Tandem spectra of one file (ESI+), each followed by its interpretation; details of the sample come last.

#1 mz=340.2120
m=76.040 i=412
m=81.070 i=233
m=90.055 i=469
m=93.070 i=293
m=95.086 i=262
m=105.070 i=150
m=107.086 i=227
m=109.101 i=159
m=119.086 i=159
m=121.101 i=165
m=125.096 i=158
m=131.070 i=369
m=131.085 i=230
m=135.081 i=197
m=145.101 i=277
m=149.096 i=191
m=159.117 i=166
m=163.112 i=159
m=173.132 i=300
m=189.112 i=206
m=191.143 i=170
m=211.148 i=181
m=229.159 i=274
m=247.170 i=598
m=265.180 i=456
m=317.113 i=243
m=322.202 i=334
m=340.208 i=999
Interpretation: Unassigned. It comes off at 6.6 min.

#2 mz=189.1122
m=79.054 i=24
m=83.086 i=999 C6H11+
m=93.070 i=53 C7H9+ (C2H8O4 lost)
m=95.049 i=10
m=95.086 i=33
m=97.065 i=26
m=101.096 i=12
m=111.080 i=629 C7H11O+ (C2H6O3 lost)
m=121.065 i=44 C8H9O+ (CH8O3 lost)
m=125.096 i=34
m=129.091 i=59 C7H13O2+ (C2H4O2 lost)
m=139.075 i=236 C8H11O2+ (CH6O2 lost)
m=143.086 i=12
m=143.107 i=90 C8H15O2+ (CH2O2 lost)
m=157.086 i=240 C8H13O3+ (CH4O lost)
m=171.102 i=16
m=175.096 i=28
m=189.112 i=242 C9H17O4+ precursor
Interpretation: The ion is C9H17O4+. Estimated probability 1.00. It comes off at 6.7 min.

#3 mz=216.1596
m=79.054 i=33 C6H7+
m=81.070 i=48 C6H9+
m=83.049 i=13 C5H7O+
m=83.086 i=28 C6H11+
m=85.065 i=14 C5H9O+
m=86.060 i=16
m=93.070 i=74 C7H9+
m=95.086 i=48 C7H11+
m=97.065 i=66 C6H9O+
m=100.076 i=33 C5H10NO+
m=107.086 i=85 C8H11+
m=109.101 i=27 C8H13+
m=111.081 i=29 C7H11O+
m=111.117 i=36 C8H15+
m=114.091 i=29
m=121.101 i=33
m=123.081 i=11 C8H11O+ (C3H11NO2 lost)
m=135.117 i=317 C10H15+ (CH7NO3 lost)
m=145.101 i=28
m=152.143 i=271 C10H18N+ (CH2O2 + H2O lost)
m=153.127 i=164 C10H17O+ (CH5NO2 lost)
m=163.112 i=56 C11H15O+ (2 H2O + NH3 lost)
m=170.154 i=101 C10H20NO+ (CH2O2 lost)
m=180.138 i=67 C11H18NO+ (2 H2O lost)
m=181.122 i=45 C11H17O2+ (H2O + NH3 lost)
m=198.149 i=999 C11H20NO2+ (H2O lost)
m=198.221 i=53
m=199.133 i=29 C11H19O3+ (NH3 lost)
Interpretation: Level 3: related to the [M+H]+ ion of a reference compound, CCCC(C)CC(CN)CC(=O)O, with +CO (+27.9949 Da). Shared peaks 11, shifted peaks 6. That gives C11H21NO3 ([M+H]+). The formula is firmer than the structure. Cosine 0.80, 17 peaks. It comes off at 6.4 min.

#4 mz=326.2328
m=76.040 i=862 C2H6NO2+
m=79.055 i=206 C6H7+
m=81.070 i=579 C6H9+
m=83.086 i=140 C6H11+
m=93.070 i=301 C7H9+
m=95.086 i=579 C7H11+
m=97.101 i=151 C7H13+
m=107.086 i=342 C8H11+
m=109.101 i=611 C8H13+
m=111.081 i=155 C7H11O+
m=121.101 i=297 C9H13+
m=123.117 i=237 C9H15+
m=125.096 i=292 C8H13O+
m=133.102 i=197 C10H13+
m=135.117 i=280 C10H15+
m=145.102 i=137 C11H13+
m=149.133 i=162 C11H17+
m=159.117 i=164 C12H15+
m=173.133 i=154 C13H17+
m=215.180 i=227 C16H23+
m=228.233 i=164 C14H30NO+ (C4H2O3 lost)
m=233.191 i=393 C16H25O+ (C2H7NO3 lost)
m=251.201 i=999 C16H27O2+ (C2H5NO2 lost)
m=263.129 i=150
m=280.227 i=221 C17H30NO2+ (CH2O2 lost)
m=291.123 i=213
m=308.222 i=155 C18H30NO3+ (H2O lost)
m=309.133 i=224
Interpretation: The ion is C18H32NO4+. Estimated probability 0.99. It comes off at 6.5 min.

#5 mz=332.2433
m=76.040 i=64 C2H6NO2+
m=79.054 i=16
m=81.070 i=74 C6H9+
m=83.086 i=16
m=89.060 i=21
m=90.055 i=999 C3H8NO2+
m=91.054 i=32
m=93.070 i=25
m=95.086 i=93 C7H11+
m=97.065 i=16
m=99.080 i=15
m=107.086 i=43 C8H11+
m=109.101 i=87 C8H13+
m=119.086 i=32
m=121.101 i=33
m=123.117 i=60 C9H15+
m=133.101 i=50 C10H13+
m=147.117 i=28
m=161.133 i=21
m=189.164 i=102 C14H21+
m=203.180 i=26
m=207.175 i=59 C14H23O+
m=221.190 i=19
m=236.201 i=38
m=243.159 i=19
m=264.196 i=27
m=296.222 i=222 C17H30NO3+ (2 H2O lost)
m=314.232 i=30
Interpretation: Ion C17H34NO5+, likely [M+H]+ of C17H33NO5; structure open. Estimated probability 0.87. It comes off at 6.7 min.

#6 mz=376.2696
m=79.054 i=23
m=81.070 i=107 C6H9+
m=83.086 i=19
m=90.055 i=999 C3H8NO2+
m=91.054 i=15
m=93.070 i=45 C7H9+
m=95.086 i=151 C7H11+
m=97.101 i=19
m=107.086 i=43 C8H11+
m=109.101 i=118 C8H13+
m=119.086 i=22
m=121.101 i=52 C9H13+
m=123.117 i=39
m=131.086 i=20
m=133.101 i=33
m=135.117 i=49 C10H15+
m=145.101 i=26
m=147.117 i=16
m=149.133 i=42 C11H17+
m=159.117 i=27
m=173.132 i=22
m=215.180 i=63 C16H23+
m=233.190 i=78 C16H25O+
m=251.201 i=136 C16H27O2+
m=280.227 i=128 C17H30NO2+ (C2H8O4 lost)
m=308.222 i=102 C18H30NO3+ (CH8O3 lost)
m=322.238 i=59 C19H32NO3+ (3 H2O lost)
m=340.249 i=159 C19H34NO4+ (2 H2O lost)
Interpretation: Ion C19H38NO6+, likely [M+H]+ of C19H37NO6; structure open. Estimated probability 0.99. It comes off at 6.4 min.

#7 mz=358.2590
m=76.040 i=323 C2H6NO2+
m=81.070 i=234 C6H9+
m=90.055 i=999 C3H8NO2+
m=93.070 i=196 C7H9+
m=95.086 i=335 C7H11+
m=97.101 i=99 C7H13+
m=107.086 i=144 C8H11+
m=109.101 i=195 C8H13+
m=119.086 i=105 C9H11+
m=121.101 i=123 C9H13+
m=125.096 i=145 C8H13O+
m=131.086 i=114 C10H11+
m=133.101 i=105 C10H13+
m=137.096 i=101 C9H13O+
m=145.101 i=134 C11H13+
m=163.112 i=107 C11H15O+
m=173.133 i=184 C13H17+
m=182.118 i=147 C10H16NO2+
m=189.112 i=237 C9H17O4+
m=191.143 i=142 C13H19O+
m=200.128 i=109 C10H18NO3+
m=228.123 i=104 C11H18NO4+
m=229.159 i=149 C16H21O+
m=247.170 i=555 C16H23O2+
m=251.201 i=119 C16H27O2+
m=265.180 i=499 C16H25O3+ (C3H11NO2 lost)
m=322.202 i=436
m=340.249 i=107 C19H34NO4+ (H2O lost)
Interpretation: Ion C19H36NO5+, likely [M+H]+ of C19H35NO5; structure open. Estimated probability 0.96. It comes off at 6.4 min.

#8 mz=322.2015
m=76.040 i=925
m=81.070 i=202 C6H9+
m=91.054 i=169 C7H7+
m=93.070 i=271 C7H9+
m=95.086 i=214 C7H11+
m=105.070 i=179 C8H9+
m=107.086 i=252 C8H11+
m=109.065 i=999 C7H9O+
m=119.086 i=200 C9H11+
m=121.065 i=140 C8H9O+
m=121.101 i=153 C9H13+
m=131.086 i=263 C10H11+
m=133.101 i=211 C10H13+
m=135.081 i=619 C9H11O+
m=145.101 i=280 C11H13+
m=149.096 i=189 C10H13O+
m=161.096 i=198 C11H13O+
m=163.111 i=131 C11H15O+
m=173.133 i=411 C13H17+
m=175.112 i=224 C12H15O+
m=191.143 i=387 C13H19O+
m=201.163 i=140 C15H21+
m=211.149 i=149 C16H19+
m=229.159 i=366 C16H21O+ (C2H7NO3 lost)
m=247.170 i=770 C16H23O2+ (C2H5NO2 lost)
m=304.157 i=178
m=304.192 i=137 C18H26NO3+ (H2O lost)
m=322.203 i=699 C18H28NO4+ precursor
Interpretation: Best ion formula, uncertain: C18H28NO4+. Another ion of the same compound would help confirm this. Estimated probability 0.90. Possibly an in-source product of scan 7. It comes off at 6.4 min.

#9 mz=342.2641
m=76.040 i=45 C2H6NO2+
m=79.054 i=19 C6H7+
m=81.070 i=125 C6H9+
m=84.081 i=61 C5H10N+
m=90.055 i=16 C3H8NO2+
m=93.070 i=21 C7H9+
m=95.086 i=42 C7H11+
m=107.086 i=19 C8H11+
m=109.101 i=16 C8H13+
m=113.096 i=36 C7H13O+
m=121.101 i=25 C9H13+
m=123.081 i=21 C8H11O+
m=123.117 i=259 C9H15+
m=125.096 i=16 C8H13O+
m=133.101 i=20 C10H13+
m=139.112 i=15 C9H15O+
m=140.143 i=151 C9H18N+
m=141.091 i=17 C8H13O2+
m=147.117 i=17 C11H15+
m=163.112 i=16 C11H15O+
m=203.127 i=26 C10H19O4+
m=213.164 i=16 C16H21+
m=231.175 i=16 C16H23O+
m=249.185 i=102 C16H25O2+ (C3H11NO2 lost)
m=267.196 i=139 C16H27O3+ (C3H9NO lost)
m=307.154 i=14
m=324.217 i=30
m=342.265 i=999 C19H36NO4+ precursor
Interpretation: The ion is C19H36NO4+. Estimated probability 1.00. It comes off at 6.4 min.

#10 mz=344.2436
m=76.040 i=999 C2H6NO2+
m=79.054 i=141 C6H7+
m=81.070 i=488 C6H9+
m=93.070 i=232 C7H9+
m=95.086 i=543 C7H11+
m=97.101 i=162 C7H13+
m=107.086 i=255 C8H11+
m=109.101 i=495 C8H13+
m=111.081 i=130 C7H11O+
m=119.086 i=121 C9H11+
m=121.101 i=319 C9H13+
m=123.117 i=236 C9H15+
m=125.096 i=215 C8H13O+
m=133.101 i=155 C10H13+
m=135.080 i=111 C9H11O+
m=135.117 i=239 C10H15+
m=139.112 i=100 C9H15O+
m=147.117 i=137 C11H15+
m=149.133 i=130 C11H17+
m=159.117 i=110 C12H15+
m=173.133 i=115 C13H17+
m=215.180 i=250 C16H23+
m=233.190 i=327 C16H25O+
m=251.201 i=844 C16H27O2+ (C2H7NO3 lost)
m=269.212 i=104 C16H29O3+ (C2H5NO2 lost)
m=280.227 i=234 C17H30NO2+ (CH2O2 + H2O lost)
m=308.223 i=210 C18H30NO3+ (2 H2O lost)
m=326.233 i=384 C18H32NO4+ (H2O lost)
Interpretation: Ion C18H34NO5+, likely [M+H]+ of C18H33NO5; structure open. Estimated probability 0.98. It comes off at 6.6 min.
Possible structures for C18H33NO5 [M+H]+ (probability): 0.09 O=C(O)CNC(=O)CCCCCCCCC(=O)CCCCCCO (in silico) | 0.03 16-(carboxymethylamino)-16-oxohexadecanoic acid, O=C(O)CCCCCCCCCCCCCCC(=O)NCC(=O)O (in silico) | 0.88 not listed

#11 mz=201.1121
m=79.054 i=60 C6H7+
m=81.070 i=90 C6H9+
m=95.086 i=195 C7H11+
m=105.070 i=207 C8H9+ (C2H8O4 lost)
m=107.086 i=14
m=123.080 i=950 C8H11O+ (C2H6O3 lost)
m=133.065 i=61 C9H9O+ (CH8O3 lost)
m=141.091 i=45 C8H13O2+ (C2H4O2 lost)
m=151.075 i=999 C9H11O2+ (CH6O2 lost)
m=169.086 i=40
m=183.102 i=59 C10H15O3+ (H2O lost)
m=187.097 i=20
m=201.112 i=14 C10H17O4+ precursor
Interpretation: The ion is C10H17O4+. Estimated probability 1.00. It comes off at 6.5 min.

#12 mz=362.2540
m=76.040 i=964 C2H6NO2+
m=79.054 i=131 C6H7+
m=81.070 i=499 C6H9+
m=93.070 i=210 C7H9+
m=95.086 i=503 C7H11+
m=97.101 i=154 C7H13+
m=107.086 i=255 C8H11+
m=109.101 i=528 C8H13+
m=121.101 i=301 C9H13+
m=123.117 i=235 C9H15+
m=125.096 i=206 C8H13O+
m=133.101 i=127 C10H13+
m=135.117 i=251 C10H15+
m=139.112 i=151 C9H15O+
m=147.117 i=169 C11H15+
m=149.133 i=137 C11H17+
m=170.154 i=138 C10H20NO+
m=171.158 i=189
m=196.133 i=135 C11H18NO2+
m=201.149 i=151 C11H21O3+
m=215.180 i=268 C16H23+
m=233.190 i=334 C16H25O+
m=240.160 i=155
m=251.201 i=999 C16H27O2+
m=269.211 i=114 C16H29O3+ (C2H7NO3 lost)
m=280.227 i=225 C17H30NO2+ (CH6O4 lost)
m=308.222 i=270 C18H30NO3+ (3 H2O lost)
m=326.233 i=455 C18H32NO4+ (2 H2O lost)
Interpretation: Ion C18H36NO6+, likely [M+H]+ of C18H35NO6; structure open. Estimated probability 0.98. It comes off at 6.4 min.
Possible structures for C18H35NO6 [M+H]+ (probability): 0.16 O=C(O)CNC(=O)CCCCCCCC(O)C(O)CCCCCCO (in silico) | 0.84 not listed

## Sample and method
Source given for the study: environmental samples
Mass spectrometer: Q Exactive
Preparation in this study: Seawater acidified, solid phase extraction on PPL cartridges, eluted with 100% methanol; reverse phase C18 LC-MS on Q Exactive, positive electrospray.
Extract: solid phase extraction (PPL), methanol
Method: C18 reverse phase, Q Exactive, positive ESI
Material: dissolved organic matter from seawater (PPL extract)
Title: Lab ETNP 2017 and 2018
Tags: DOM, marine metabolomes
